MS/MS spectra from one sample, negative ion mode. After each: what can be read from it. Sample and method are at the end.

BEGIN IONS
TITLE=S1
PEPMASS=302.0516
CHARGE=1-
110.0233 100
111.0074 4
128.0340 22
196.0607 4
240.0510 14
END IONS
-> Ion C11H12NO9-, likely [M-H]- of C11H13NO9; structure open. Class: Carboxylic acids and derivatives. Retention 13 s. CE 32.5.
Chance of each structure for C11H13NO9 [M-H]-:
- O=C(O)CCC(C(=O)O)N1C(=O)CC(O)(CC(=O)O)C1=O: 0.12
- O=C(O)C=C(CC(=O)NC(CCC(=O)O)C(=O)O)C(=O)O (in silico): 0.11
- none of these: 0.77
Annotated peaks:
- 110.0233 = C5H4NO2-
- 111.0074 = C5H3O3-
- 128.0340 = C5H6NO3-
- 196.0607 = C9H10NO4-
- 240.0510 = C10H10NO6-

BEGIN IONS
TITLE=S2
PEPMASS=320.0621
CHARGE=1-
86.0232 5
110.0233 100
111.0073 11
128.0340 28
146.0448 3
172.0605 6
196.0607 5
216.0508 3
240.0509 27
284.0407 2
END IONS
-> Ion C11H14NO10-, likely [M-H]- of C11H15NO10; structure open. Class: Carboxylic acids and derivatives. Retention 13 s. CE 32.5.
Chance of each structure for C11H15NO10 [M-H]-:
- O=C(O)CCC(NC(=O)CC(O)(CC(=O)O)C(=O)O)C(=O)O: 0.47
- O=C(O)CCC(NC(=O)C(O)(CC(=O)O)CC(=O)O)C(=O)O: 0.30
- none of these: 0.23
Annotated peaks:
- 110.0233 = C5H4NO2-
- 111.0073 = C5H3O3-
- 128.0340 = C5H6NO3-
- 172.0605 = C7H10NO4-
- 196.0607 = C9H10NO4-
- 240.0509 = C10H10NO6-

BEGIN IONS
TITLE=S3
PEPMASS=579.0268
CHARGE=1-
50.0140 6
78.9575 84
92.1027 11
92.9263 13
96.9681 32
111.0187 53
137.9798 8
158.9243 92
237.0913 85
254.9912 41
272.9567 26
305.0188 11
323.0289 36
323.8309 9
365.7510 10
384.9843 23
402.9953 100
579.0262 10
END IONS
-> Neutral formula C15H22N2O18P2 ([M-H]-); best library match Uridine 5'-diphosphoglucuronic acid, SMILES C1(COP(=O)(O)OP(=O)(O)OC2OC(C(=O)O)C(O)C(O)C2O)OC(n2ccc(=O)[nH]c2=O)C(O)C1O. Isomers are not excluded. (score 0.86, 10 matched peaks). Retention 13 s. CE 32.5.
Annotated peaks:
- 96.9681 = H2O4P-
- 111.0187 = C4H3N2O2-
- 305.0188 = C7H15O9P2-
- 323.0289 = C7H17O10P2-
- 402.9953 = C14H13O10P2-
- 579.0262 = C15H21N2O18P2- precursor

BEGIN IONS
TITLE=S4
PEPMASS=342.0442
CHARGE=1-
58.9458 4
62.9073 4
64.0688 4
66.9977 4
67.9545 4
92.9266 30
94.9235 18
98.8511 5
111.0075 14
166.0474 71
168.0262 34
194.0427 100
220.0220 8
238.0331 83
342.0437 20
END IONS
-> Ion C11H13NNaO10-, likely [M+Na-2H]- of C11H15NO10; structure open. Another ion of the same compound would help confirm this. Retention 14 s. CE 32.5.
Annotated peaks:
- 111.0075 = C5H3O3-
- 166.0474 = C6H9NNaO3-
- 168.0262 = C5H7NNaO4-
- 194.0427 = C7H9NNaO4-
- 220.0220 = C8H7NNaO5-
- 342.0437 = C11H13NNaO10- precursor

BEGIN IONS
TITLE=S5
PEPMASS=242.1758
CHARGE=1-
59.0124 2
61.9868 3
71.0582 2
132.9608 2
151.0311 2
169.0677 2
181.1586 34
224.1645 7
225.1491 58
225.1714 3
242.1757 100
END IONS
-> Ion C13H24NO3-, likely [M-H]- of C13H25NO3; structure open. Retention 25 s. CE 32.5.
Chance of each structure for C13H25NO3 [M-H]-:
- 13-amino-13-oxotridecanoic acid, NC(=O)CCCCCCCCCCCC(=O)O (in silico): 0.17
- none of these: 0.83
Annotated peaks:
- 181.1586 = C12H21O-
- 224.1645 = C13H22NO2-
- 225.1491 = C13H21O3-
- 242.1757 = C13H24NO3- precursor

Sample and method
Organism or sample type: Homo sapiens
Mass spectrometer: Thermo Q Exactive Orbitrap
Method: lipidomics, negative mode
Material: cultured CD34+-derived reticulocytes
Extract: MeOH:MeCN:H2O (5:3:2)
Title: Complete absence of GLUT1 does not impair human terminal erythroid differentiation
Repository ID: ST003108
